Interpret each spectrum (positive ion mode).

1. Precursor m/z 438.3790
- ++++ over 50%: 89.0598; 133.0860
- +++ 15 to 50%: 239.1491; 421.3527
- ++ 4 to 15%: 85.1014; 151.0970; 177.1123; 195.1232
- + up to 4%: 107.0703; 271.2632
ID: Likely formula C23H48O6 ([M+NH4]+, ion C23H52NO6+). Confidence 0.99. RT = 11.2 min.
Chance of each structure for C23H48O6 [M+NH4]+: 2-[2-[2-[2-(2-tridecoxyethoxy)ethoxy]ethoxy]ethoxy]ethanol, CCCCCCCCCCCCCOCCOCCOCCOCCOCCO 30% | other 70%
Peaks: 85.1014 = C6H13+ | 151.0970 = C6H15O4+ | 195.1232 = C8H19O5+ | 239.1491 = C10H23O6+ | 421.3527 = C23H49O6+ loss of NH3

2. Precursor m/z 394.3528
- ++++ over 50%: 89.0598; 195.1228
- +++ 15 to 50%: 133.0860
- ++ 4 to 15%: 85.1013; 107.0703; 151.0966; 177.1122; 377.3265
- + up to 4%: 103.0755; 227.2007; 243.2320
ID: Likely formula C21H44O5 ([M+NH4]+, ion C21H48NO5+). Confidence 0.97. RT = 11.1 min.
Chance of each structure for C21H44O5 [M+NH4]+: 2-[2-[2-(2-tridecoxyethoxy)ethoxy]ethoxy]ethanol, CCCCCCCCCCCCCOCCOCCOCCOCCO 13% | 2-[2-[2-(2-tridecan-7-yloxyethoxy)ethoxy]ethoxy]ethanol, CCCCCCC(CCCCCC)OCCOCCOCCOCCO 6% | CCCCCCCCCCCC(C)OCCOCCOCCOCCO (in silico) 4% | other 77%
Peaks: 85.1013 = C6H13+ | 107.0703 = C4H11O3+ | 151.0966 = C6H15O4+ | 195.1228 = C8H19O5+ | 377.3265 = C21H45O5+ loss of NH3

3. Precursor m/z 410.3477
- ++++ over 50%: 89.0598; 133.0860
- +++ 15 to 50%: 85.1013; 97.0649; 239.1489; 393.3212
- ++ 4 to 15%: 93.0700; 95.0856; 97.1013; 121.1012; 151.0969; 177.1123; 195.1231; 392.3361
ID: Likely formula C21H44O6 ([M+NH4]+, ion C21H48NO6+). Likely class: Organooxygen compounds. Confidence 0.94. RT = 10.8 min.
Chance of each structure for C21H44O6 [M+NH4]+: 2-[2-[2-[2-(2-undecoxyethoxy)ethoxy]ethoxy]ethoxy]ethanol, CCCCCCCCCCCOCCOCCOCCOCCOCCO 22% | CCCCCCCCCC(C)OCCOCCOCCOCCOCCO 13% | other 65%
Peaks: 85.1013 = C6H13+ | 93.0700 = C7H9+ | 95.0856 = C7H11+ | 97.0649 = C6H9O+ | 97.1013 = C7H13+ | 121.1012 = C9H13+ | 151.0969 = C6H15O4+ | 195.1231 = C8H19O5+ | 239.1489 = C10H23O6+ | 393.3212 = C21H45O6+ loss of NH3

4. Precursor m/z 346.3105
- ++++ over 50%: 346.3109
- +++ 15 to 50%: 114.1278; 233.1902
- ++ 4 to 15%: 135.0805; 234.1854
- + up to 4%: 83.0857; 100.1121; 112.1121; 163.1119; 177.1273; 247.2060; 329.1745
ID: Likely formula C23H39NO ([M+H]+, ion C23H40NO+). Confidence 0.74. RT = 9.5 min.
Peaks: 100.1121 = C6H14N+ | 114.1278 = C7H16N+ | 135.0805 = C9H11O+ | 163.1119 = C11H15O+ | 233.1902 = C16H25O+ | 234.1854 = C15H24NO+ | 247.2060 = C17H27O+ loss of C6H13N | 346.3109 = precursor

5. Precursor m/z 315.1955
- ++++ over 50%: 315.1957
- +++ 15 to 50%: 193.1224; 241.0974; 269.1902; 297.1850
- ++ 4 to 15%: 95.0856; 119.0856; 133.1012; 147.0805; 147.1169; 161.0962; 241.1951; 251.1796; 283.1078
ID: Ion formula C20H27O3+; adduct and structure open. Confidence 1.00. RT = 9.3 min.
Peaks: 95.0856 = C7H11+ | 119.0856 = C9H11+ | 133.1012 = C10H13+ | 147.0805 = C10H11O+ | 147.1169 = C11H15+ | 161.0962 = C11H13O+ | 193.1224 = C12H17O2+ | 241.1951 = C18H25+ loss of C2H2O3 | 251.1796 = C19H23+ loss of CH2O2 + H2O | 269.1902 = C19H25O+ loss of CH2O2 | 297.1850 = C20H25O2+ loss of H2O | 315.1957 = precursor

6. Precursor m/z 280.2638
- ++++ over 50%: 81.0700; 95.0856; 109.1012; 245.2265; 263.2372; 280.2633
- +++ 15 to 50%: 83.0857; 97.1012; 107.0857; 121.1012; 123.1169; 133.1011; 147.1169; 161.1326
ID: Ion formula C18H34NO+; adduct and structure open. Confidence 0.99. RT = 11.3 min.
Peaks: 81.0700 = C6H9+ | 83.0857 = C6H11+ | 95.0856 = C7H11+ | 97.1012 = C7H13+ | 107.0857 = C8H11+ | 109.1012 = C8H13+ | 121.1012 = C9H13+ | 123.1169 = C9H15+ | 133.1011 = C10H13+ | 147.1169 = C11H15+ | 245.2265 = C18H29+ loss of H2O + NH3 | 263.2372 = C18H31O+ loss of NH3 | 280.2633 = precursor

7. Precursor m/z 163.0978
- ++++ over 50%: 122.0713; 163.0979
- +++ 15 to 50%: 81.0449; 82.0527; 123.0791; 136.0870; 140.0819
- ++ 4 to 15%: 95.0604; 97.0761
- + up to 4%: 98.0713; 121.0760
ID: Ion formula C8H11N4+; adduct and structure open. Confidence 1.00. RT = 11.2 min.
Peaks: 81.0449 = C4H5N2+ loss of C4H6N2 | 95.0604 = C5H7N2+ loss of C3H4N2 | 97.0761 = C5H9N2+ loss of C3H2N2 | 122.0713 = C6H8N3+ loss of C2H3N | 123.0791 = C6H9N3+• | 136.0870 = C7H10N3+ loss of HCN | 163.0979 = precursor

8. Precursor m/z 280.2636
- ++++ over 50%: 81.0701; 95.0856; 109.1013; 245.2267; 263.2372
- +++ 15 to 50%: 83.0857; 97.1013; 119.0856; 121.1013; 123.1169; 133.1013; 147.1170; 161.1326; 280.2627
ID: Ion formula C18H34NO+; adduct and structure open. Confidence 0.99. RT = 10.6 min.
Peaks: 81.0701 = C6H9+ | 83.0857 = C6H11+ | 95.0856 = C7H11+ | 97.1013 = C7H13+ | 109.1013 = C8H13+ | 119.0856 = C9H11+ | 121.1013 = C9H13+ | 123.1169 = C9H15+ | 133.1013 = C10H13+ | 147.1170 = C11H15+ | 245.2267 = C18H29+ loss of H2O + NH3 | 263.2372 = C18H31O+ loss of NH3 | 280.2627 = precursor

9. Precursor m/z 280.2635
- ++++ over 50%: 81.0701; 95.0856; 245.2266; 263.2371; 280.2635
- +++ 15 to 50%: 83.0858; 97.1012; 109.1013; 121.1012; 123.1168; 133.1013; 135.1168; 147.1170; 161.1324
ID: Ion formula C18H34NO+; adduct and structure open. Likely class: Fatty Acyls. Confidence 0.99. RT = 11.1 min.
Peaks: 81.0701 = C6H9+ | 83.0858 = C6H11+ | 95.0856 = C7H11+ | 97.1012 = C7H13+ | 109.1013 = C8H13+ | 121.1012 = C9H13+ | 123.1168 = C9H15+ | 133.1013 = C10H13+ | 135.1168 = C10H15+ | 147.1170 = C11H15+ | 245.2266 = C18H29+ loss of H2O + NH3 | 263.2371 = C18H31O+ loss of NH3 | 280.2635 = precursor

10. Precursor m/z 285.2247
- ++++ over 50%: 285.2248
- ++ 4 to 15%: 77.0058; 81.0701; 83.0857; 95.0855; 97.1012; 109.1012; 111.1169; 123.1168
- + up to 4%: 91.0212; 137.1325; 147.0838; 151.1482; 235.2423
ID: Likely formula C17H32OS ([M+H]+, ion C17H33OS+). Confidence 0.91. RT = 10.8 min.
Peaks: 77.0058 = C2H5OS+ | 81.0701 = C6H9+ | 83.0857 = C6H11+ | 91.0212 = C3H7OS+ | 95.0855 = C7H11+ | 97.1012 = C7H13+ | 109.1012 = C8H13+ | 111.1169 = C8H15+ | 123.1168 = C9H15+ | 137.1325 = C10H17+ | 147.0838 = C7H15OS+ | 151.1482 = C11H19+ | 235.2423 = C17H31+ loss of H2OS | 285.2248 = precursor

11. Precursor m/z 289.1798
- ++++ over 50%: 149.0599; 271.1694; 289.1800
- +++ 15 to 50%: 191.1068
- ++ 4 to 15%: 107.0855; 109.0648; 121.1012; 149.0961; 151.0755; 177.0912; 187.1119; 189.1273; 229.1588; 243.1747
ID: Likely formula C18H24O3 ([M+H]+, ion C18H25O3+). Confidence 0.88. RT = 9.1 min.
Peaks: 107.0855 = C8H11+ | 109.0648 = C7H9O+ | 121.1012 = C9H13+ | 149.0599 = C9H9O2+ | 149.0961 = C10H13O+ | 151.0755 = C9H11O2+ | 177.0912 = C11H13O2+ | 187.1119 = C13H15O+ | 189.1273 = C13H17O+ | 191.1068 = C12H15O2+ loss of C6H10O | 229.1588 = C16H21O+ loss of C2H4O2 | 243.1747 = C17H23O+ loss of CH2O2 | 271.1694 = C18H23O2+ loss of H2O | 289.1800 = precursor

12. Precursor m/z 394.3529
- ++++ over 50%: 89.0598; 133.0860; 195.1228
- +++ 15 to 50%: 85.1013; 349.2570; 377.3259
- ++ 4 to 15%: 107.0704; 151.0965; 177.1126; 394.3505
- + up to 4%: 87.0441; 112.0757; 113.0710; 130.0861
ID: Likely formula C21H44O5 ([M+NH4]+, ion C21H48NO5+). Confidence 0.95. RT = 11.2 min.
Chance of each structure for C21H44O5 [M+NH4]+: 2-[2-[2-(2-tridecoxyethoxy)ethoxy]ethoxy]ethanol, CCCCCCCCCCCCCOCCOCCOCCOCCO 13% | 2-[2-[2-(2-tridecan-7-yloxyethoxy)ethoxy]ethoxy]ethanol, CCCCCCC(CCCCCC)OCCOCCOCCOCCO 6% | CCCCCCCCCCCC(C)OCCOCCOCCOCCO (in silico) 4% | other 77%
Peaks: 85.1013 = C6H13+ | 107.0704 = C4H11O3+ | 151.0965 = C6H15O4+ | 195.1228 = C8H19O5+ | 377.3259 = C21H45O5+ loss of NH3 | 394.3505 = precursor

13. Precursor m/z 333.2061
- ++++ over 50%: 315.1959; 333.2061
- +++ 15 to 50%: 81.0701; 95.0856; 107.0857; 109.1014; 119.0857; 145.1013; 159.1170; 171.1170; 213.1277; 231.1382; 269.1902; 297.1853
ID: Likely formula C20H28O4 ([M+H]+, ion C20H29O4+). Confidence 0.86. RT = 8.8 min.
Peaks: 81.0701 = C6H9+ | 95.0856 = C7H11+ | 107.0857 = C8H11+ | 109.1014 = C8H13+ | 119.0857 = C9H11+ | 145.1013 = C11H13+ | 159.1170 = C12H15+ | 171.1170 = C13H15+ | 213.1277 = C15H17O+ | 231.1382 = C15H19O2+ | 269.1902 = C19H25O+ loss of CH2O2 + H2O | 297.1853 = C20H25O2+ loss of 2 H2O | 315.1959 = C20H27O3+ loss of H2O | 333.2061 = precursor

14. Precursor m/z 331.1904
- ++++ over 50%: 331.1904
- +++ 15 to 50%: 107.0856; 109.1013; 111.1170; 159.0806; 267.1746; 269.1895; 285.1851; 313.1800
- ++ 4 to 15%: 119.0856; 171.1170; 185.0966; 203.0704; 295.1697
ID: Ion formula C20H27O4+; adduct and structure open. Confidence 1.00. RT = 9.1 min.
Peaks: 107.0856 = C8H11+ | 109.1013 = C8H13+ | 111.1170 = C8H15+ | 119.0856 = C9H11+ | 159.0806 = C11H11O+ | 171.1170 = C13H15+ | 185.0966 = C13H13O+ | 203.0704 = C12H11O3+ | 267.1746 = C19H23O+ loss of CH2O2 + H2O | 269.1895 = C19H25O+ loss of CH2O3 | 285.1851 = C19H25O2+ loss of CH2O2 | 295.1697 = C20H23O2+ loss of 2 H2O | 313.1800 = C20H25O3+ loss of H2O | 331.1904 = precursor

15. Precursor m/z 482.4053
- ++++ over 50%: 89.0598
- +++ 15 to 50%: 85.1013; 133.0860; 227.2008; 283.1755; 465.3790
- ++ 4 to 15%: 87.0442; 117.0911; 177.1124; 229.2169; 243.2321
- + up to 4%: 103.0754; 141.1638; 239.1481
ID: Likely formula C25H52O7 ([M+NH4]+, ion C25H56NO7+). Confidence 0.96. RT = 11.1 min.
Chance of each structure for C25H52O7 [M+NH4]+: CCCCCCCCCCCCCOCCOCCOCCOCCOCCOCCO 30% | CC(C)CCCCCCCCCCOCCOCCOCCOCCOCCOCCO 9% | other 61%
Peaks: 85.1013 = C6H13+ | 87.0442 = C4H7O2+ | 117.0911 = C6H13O2+ | 227.2008 = C14H27O2+ | 229.2169 = C14H29O2+ | 243.2321 = C15H31O2+ | 283.1755 = C12H27O7+ | 465.3790 = C25H53O7+ loss of NH3

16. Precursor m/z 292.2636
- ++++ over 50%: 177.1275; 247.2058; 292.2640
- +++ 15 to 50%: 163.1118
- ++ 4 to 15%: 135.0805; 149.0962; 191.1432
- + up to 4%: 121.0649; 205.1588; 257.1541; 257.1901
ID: Ion formula C19H34NO+; adduct and structure open. Likely class: Benzene and substituted derivatives. Confidence 1.00. RT = 8.9 min.
Peaks: 135.0805 = C9H11O+ | 149.0962 = C10H13O+ | 163.1118 = C11H15O+ | 177.1275 = C12H17O+ | 191.1432 = C13H19O+ | 247.2058 = C17H27O+ loss of C2H7N | 292.2640 = precursor

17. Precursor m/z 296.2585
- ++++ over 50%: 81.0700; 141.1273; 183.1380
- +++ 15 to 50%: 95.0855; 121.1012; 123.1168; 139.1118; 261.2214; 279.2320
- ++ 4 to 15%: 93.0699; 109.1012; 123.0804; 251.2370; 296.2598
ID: Ion formula C18H34NO2+; adduct and structure open. Confidence 1.00. RT = 10.3 min.
Peaks: 81.0700 = C6H9+ | 93.0699 = C7H9+ | 95.0855 = C7H11+ | 109.1012 = C8H13+ | 121.1012 = C9H13+ | 123.0804 = C8H11O+ | 123.1168 = C9H15+ | 139.1118 = C9H15O+ | 141.1273 = C9H17O+ | 183.1380 = C11H19O2+ | 251.2370 = C17H31O+ loss of CH3NO | 261.2214 = C18H29O+ loss of H2O + NH3 | 279.2320 = C18H31O2+ loss of NH3 | 296.2598 = precursor

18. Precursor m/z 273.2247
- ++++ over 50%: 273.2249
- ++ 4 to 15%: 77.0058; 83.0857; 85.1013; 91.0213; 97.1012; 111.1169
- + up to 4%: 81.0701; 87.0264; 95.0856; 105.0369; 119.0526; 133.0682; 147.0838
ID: Likely formula C16H32OS ([M+H]+, ion C16H33OS+). Confidence 0.90. RT = 10.8 min.
Peaks: 77.0058 = C2H5OS+ | 81.0701 = C6H9+ | 83.0857 = C6H11+ | 85.1013 = C6H13+ | 87.0264 = C4H7S+ | 91.0213 = C3H7OS+ | 95.0856 = C7H11+ | 97.1012 = C7H13+ | 105.0369 = C4H9OS+ | 111.1169 = C8H15+ | 119.0526 = C5H11OS+ | 133.0682 = C6H13OS+ | 147.0838 = C7H15OS+ | 273.2249 = precursor

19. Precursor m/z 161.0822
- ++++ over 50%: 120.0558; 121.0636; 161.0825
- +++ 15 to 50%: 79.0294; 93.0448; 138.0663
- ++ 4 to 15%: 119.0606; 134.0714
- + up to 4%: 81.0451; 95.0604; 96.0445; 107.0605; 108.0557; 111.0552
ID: Ion formula C8H9N4+; adduct and structure open. Confidence 1.00. RT = 11.3 min.
Peaks: 79.0294 = C4H3N2+ loss of C4H6N2 | 93.0448 = C5H5N2+ loss of C3H4N2 | 95.0604 = C5H7N2+ loss of C3H2N2 | 107.0605 = C6H7N2+ loss of C2H2N2 | 119.0606 = C7H7N2+ loss of CH2N2 | 120.0558 = C6H6N3+ loss of C2H3N | 121.0636 = C6H7N3+• | 134.0714 = C7H8N3+ loss of HCN | 161.0825 = precursor

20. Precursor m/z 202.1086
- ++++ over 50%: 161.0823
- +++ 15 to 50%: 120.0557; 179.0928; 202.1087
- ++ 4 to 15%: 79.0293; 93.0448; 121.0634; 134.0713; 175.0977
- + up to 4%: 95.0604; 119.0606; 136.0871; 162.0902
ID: Ion formula C10H12N5+; adduct and structure open. Confidence 0.99. RT = 11.3 min.
Peaks: 79.0293 = C4H3N2+ | 93.0448 = C5H5N2+ | 120.0557 = C6H6N3+ loss of C4H6N2 | 134.0713 = C7H8N3+ loss of C3H4N2 | 161.0823 = C8H9N4+ loss of C2H3N | 175.0977 = C9H11N4+ loss of HCN | 202.1087 = precursor

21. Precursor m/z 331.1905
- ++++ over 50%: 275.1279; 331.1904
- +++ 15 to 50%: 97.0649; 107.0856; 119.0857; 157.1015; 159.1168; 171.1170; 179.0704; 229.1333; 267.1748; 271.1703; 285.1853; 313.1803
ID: Ion formula C20H27O4+; adduct and structure open. Confidence 1.00. RT = 8.9 min.
Peaks: 97.0649 = C6H9O+ | 107.0856 = C8H11+ | 119.0857 = C9H11+ | 157.1015 = C12H13+ | 159.1168 = C12H15+ | 171.1170 = C13H15+ | 179.0704 = C10H11O3+ | 267.1748 = C19H23O+ loss of CH2O2 + H2O | 271.1703 = C18H23O2+ loss of C2H4O2 | 275.1279 = C16H19O4+ loss of C4H8 | 285.1853 = C19H25O2+ loss of CH2O2 | 313.1803 = C20H25O3+ loss of H2O | 331.1904 = precursor

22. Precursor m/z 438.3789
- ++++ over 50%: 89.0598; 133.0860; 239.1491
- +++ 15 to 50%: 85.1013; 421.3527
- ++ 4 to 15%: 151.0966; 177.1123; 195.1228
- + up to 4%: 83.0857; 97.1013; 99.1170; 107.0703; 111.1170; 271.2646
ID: Likely formula C23H48O6 ([M+NH4]+, ion C23H52NO6+). Confidence 0.99. RT = 11.0 min.
Chance of each structure for C23H48O6 [M+NH4]+: 2-[2-[2-[2-(2-tridecoxyethoxy)ethoxy]ethoxy]ethoxy]ethanol, CCCCCCCCCCCCCOCCOCCOCCOCCOCCO 30% | other 70%
Peaks: 85.1013 = C6H13+ | 151.0966 = C6H15O4+ | 195.1228 = C8H19O5+ | 239.1491 = C10H23O6+ | 421.3527 = C23H49O6+ loss of NH3

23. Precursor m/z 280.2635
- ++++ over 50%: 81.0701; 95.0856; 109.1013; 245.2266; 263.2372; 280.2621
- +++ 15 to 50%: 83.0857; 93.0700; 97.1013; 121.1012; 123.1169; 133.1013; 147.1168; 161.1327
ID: Ion formula C18H34NO+; adduct and structure open. Confidence 0.99. RT = 10.9 min.
Peaks: 81.0701 = C6H9+ | 83.0857 = C6H11+ | 93.0700 = C7H9+ | 95.0856 = C7H11+ | 97.1013 = C7H13+ | 109.1013 = C8H13+ | 121.1012 = C9H13+ | 123.1169 = C9H15+ | 133.1013 = C10H13+ | 147.1168 = C11H15+ | 245.2266 = C18H29+ loss of H2O + NH3 | 263.2372 = C18H31O+ loss of NH3 | 280.2621 = precursor

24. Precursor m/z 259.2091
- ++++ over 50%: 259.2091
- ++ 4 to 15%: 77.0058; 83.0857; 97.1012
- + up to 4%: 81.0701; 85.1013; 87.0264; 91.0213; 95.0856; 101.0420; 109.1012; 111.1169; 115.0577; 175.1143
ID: Ion formula C15H31OS+; adduct and structure open. Confidence 1.00. RT = 10.8 min.
Peaks: 77.0058 = C2H5OS+ | 81.0701 = C6H9+ | 83.0857 = C6H11+ | 85.1013 = C6H13+ | 87.0264 = C4H7S+ | 91.0213 = C3H7OS+ | 95.0856 = C7H11+ | 97.1012 = C7H13+ | 101.0420 = C5H9S+ | 109.1012 = C8H13+ | 111.1169 = C8H15+ | 115.0577 = C6H11S+ | 175.1143 = C9H19OS+ loss of C6H12 | 259.2091 = precursor

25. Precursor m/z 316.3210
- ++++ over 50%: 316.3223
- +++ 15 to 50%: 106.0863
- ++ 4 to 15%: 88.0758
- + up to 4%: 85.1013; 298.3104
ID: Ion formula C19H42NO2+; adduct and structure open. Confidence 1.00. RT = 9.7 min.
Peaks: 85.1013 = C6H13+ | 298.3104 = C19H40NO+ loss of H2O | 316.3223 = precursor

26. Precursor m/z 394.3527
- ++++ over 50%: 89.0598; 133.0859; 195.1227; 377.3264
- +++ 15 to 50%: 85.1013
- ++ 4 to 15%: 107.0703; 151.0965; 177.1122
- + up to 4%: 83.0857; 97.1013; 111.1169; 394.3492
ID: Likely formula C21H44O5 ([M+NH4]+, ion C21H48NO5+). Confidence 0.94. RT = 11.0 min.
Chance of each structure for C21H44O5 [M+NH4]+: 2-[2-[2-(2-tridecoxyethoxy)ethoxy]ethoxy]ethanol, CCCCCCCCCCCCCOCCOCCOCCOCCO 13% | 2-[2-[2-(2-tridecan-7-yloxyethoxy)ethoxy]ethoxy]ethanol, CCCCCCC(CCCCCC)OCCOCCOCCOCCO 6% | CCCCCCCCCCCC(C)OCCOCCOCCOCCO (in silico) 4% | other 77%
Peaks: 85.1013 = C6H13+ | 107.0703 = C4H11O3+ | 151.0965 = C6H15O4+ | 195.1227 = C8H19O5+ | 377.3264 = C21H45O5+ loss of NH3 | 394.3492 = precursor

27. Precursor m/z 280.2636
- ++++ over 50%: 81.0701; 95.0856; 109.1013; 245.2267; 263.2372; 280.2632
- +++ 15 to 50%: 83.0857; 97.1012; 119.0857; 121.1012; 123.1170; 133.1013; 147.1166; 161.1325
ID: Ion formula C18H34NO+; adduct and structure open. Confidence 0.99. RT = 11.2 min.
Peaks: 81.0701 = C6H9+ | 83.0857 = C6H11+ | 95.0856 = C7H11+ | 97.1012 = C7H13+ | 109.1013 = C8H13+ | 119.0857 = C9H11+ | 121.1012 = C9H13+ | 123.1170 = C9H15+ | 133.1013 = C10H13+ | 147.1166 = C11H15+ | 245.2267 = C18H29+ loss of H2O + NH3 | 263.2372 = C18H31O+ loss of NH3 | 280.2632 = precursor

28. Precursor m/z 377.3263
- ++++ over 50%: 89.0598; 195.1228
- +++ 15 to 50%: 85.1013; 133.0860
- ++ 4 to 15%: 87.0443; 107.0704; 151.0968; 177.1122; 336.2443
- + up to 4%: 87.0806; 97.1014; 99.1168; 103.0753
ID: Ion formula C21H45O5+; adduct and structure open. Likely class: Organooxygen compounds. Confidence 1.00. RT = 11.2 min.
Peaks: 85.1013 = C6H13+ | 87.0443 = C4H7O2+ | 107.0704 = C4H11O3+ | 151.0968 = C6H15O4+ | 195.1228 = C8H19O5+

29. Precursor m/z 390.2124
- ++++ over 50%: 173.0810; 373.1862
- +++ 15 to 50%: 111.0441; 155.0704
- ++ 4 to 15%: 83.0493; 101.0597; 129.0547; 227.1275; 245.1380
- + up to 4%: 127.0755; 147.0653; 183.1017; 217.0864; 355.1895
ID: Likely formula C18H28O8 ([M+NH4]+, ion C18H32NO8+). Confidence 1.00. RT = 8.8 min.
Chance of each structure for C18H28O8 [M+NH4]+: O=C1CCCCC(=O)OCCOC(=O)CCCCC(=O)OCCCCO1 (in silico) 11% | other 89%
Peaks: 83.0493 = C5H7O+ | 101.0597 = C5H9O2+ | 111.0441 = C6H7O2+ | 129.0547 = C6H9O3+ | 155.0704 = C8H11O3+ | 173.0810 = C8H13O4+ | 227.1275 = C12H19O4+ | 245.1380 = C12H21O5+ | 373.1862 = C18H29O8+ loss of NH3

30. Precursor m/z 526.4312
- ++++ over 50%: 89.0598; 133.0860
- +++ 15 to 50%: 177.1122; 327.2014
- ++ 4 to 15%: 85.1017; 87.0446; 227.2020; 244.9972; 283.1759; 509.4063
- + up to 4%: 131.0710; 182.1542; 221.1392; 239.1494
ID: Likely formula C27H56O8 ([M+NH4]+, ion C27H60NO8+). Confidence 0.98. RT = 11.2 min.
Chance of each structure for C27H56O8 [M+NH4]+: CCCCCCCCCCCCCOCCOCCOCCOCCOCCOCCOCCO 19% | CCCCCCCCCCCC(C)OCCOCCOCCOCCOCCOCCOCCO (in silico) 10% | other 71%
Peaks: 85.1017 = C6H13+ | 87.0446 = C4H7O2+ | 283.1759 = C12H27O7+ | 327.2014 = C14H31O8+ | 509.4063 = C27H57O8+ loss of NH3

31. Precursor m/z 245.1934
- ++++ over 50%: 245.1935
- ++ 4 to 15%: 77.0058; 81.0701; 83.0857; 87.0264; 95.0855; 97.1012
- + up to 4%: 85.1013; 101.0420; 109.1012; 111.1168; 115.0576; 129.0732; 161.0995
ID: Likely formula C14H28OS ([M+H]+, ion C14H29OS+). Confidence 0.90. RT = 10.4 min.
Peaks: 77.0058 = C2H5OS+ | 81.0701 = C6H9+ | 83.0857 = C6H11+ | 85.1013 = C6H13+ | 87.0264 = C4H7S+ | 95.0855 = C7H11+ | 97.1012 = C7H13+ | 101.0420 = C5H9S+ | 109.1012 = C8H13+ | 111.1168 = C8H15+ | 115.0576 = C6H11S+ | 129.0732 = C7H13S+ | 161.0995 = C8H17OS+ loss of C6H12 | 245.1935 = precursor

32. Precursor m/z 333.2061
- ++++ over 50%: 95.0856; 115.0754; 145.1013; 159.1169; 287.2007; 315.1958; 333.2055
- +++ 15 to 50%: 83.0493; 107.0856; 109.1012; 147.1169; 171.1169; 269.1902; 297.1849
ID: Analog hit: a known compound | CC1CCC2(CO)C(C(=O)O)=CCCC2C1(C)CCC(CO)CCO | [M+H-2H2O]+ | delta +13.9793 | +O -H2. Ion formula C20H29O4+. The link is tentative. RT = 9.0 min.
Peaks: 83.0493 = C5H7O+ | 95.0856 = C7H11+ | 107.0856 = C8H11+ | 109.1012 = C8H13+ | 145.1013 = C11H13+ | 147.1169 = C11H15+ | 159.1169 = C12H15+ | 171.1169 = C13H15+ | 269.1902 = C19H25O+ loss of CH2O2 + H2O | 287.2007 = C19H27O2+ loss of CH2O2 | 297.1849 = C20H25O2+ loss of 2 H2O | 315.1958 = C20H27O3+ loss of H2O | 333.2055 = precursor

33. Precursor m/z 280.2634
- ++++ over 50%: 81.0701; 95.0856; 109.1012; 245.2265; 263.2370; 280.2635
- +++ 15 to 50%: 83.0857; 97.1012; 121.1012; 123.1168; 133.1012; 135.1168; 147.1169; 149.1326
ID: Ion formula C18H34NO+; adduct and structure open. Confidence 0.99. RT = 11.0 min.
Peaks: 81.0701 = C6H9+ | 83.0857 = C6H11+ | 95.0856 = C7H11+ | 97.1012 = C7H13+ | 109.1012 = C8H13+ | 121.1012 = C9H13+ | 123.1168 = C9H15+ | 133.1012 = C10H13+ | 135.1168 = C10H15+ | 147.1169 = C11H15+ | 149.1326 = C11H17+ | 245.2265 = C18H29+ loss of H2O + NH3 | 263.2370 = C18H31O+ loss of NH3 | 280.2635 = precursor

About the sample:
Source given for the study: environmental samples
Mass spectrometer: Q Exactive
Preparation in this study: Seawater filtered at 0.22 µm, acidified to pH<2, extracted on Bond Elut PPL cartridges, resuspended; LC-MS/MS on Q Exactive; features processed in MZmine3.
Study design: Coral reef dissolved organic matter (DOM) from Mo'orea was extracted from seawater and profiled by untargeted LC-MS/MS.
Method: Q Exactive LC-MS/MS, PPL extract
Setting: coral reef, Mo'orea
Material: seawater DOM (PPL extract)
Dataset: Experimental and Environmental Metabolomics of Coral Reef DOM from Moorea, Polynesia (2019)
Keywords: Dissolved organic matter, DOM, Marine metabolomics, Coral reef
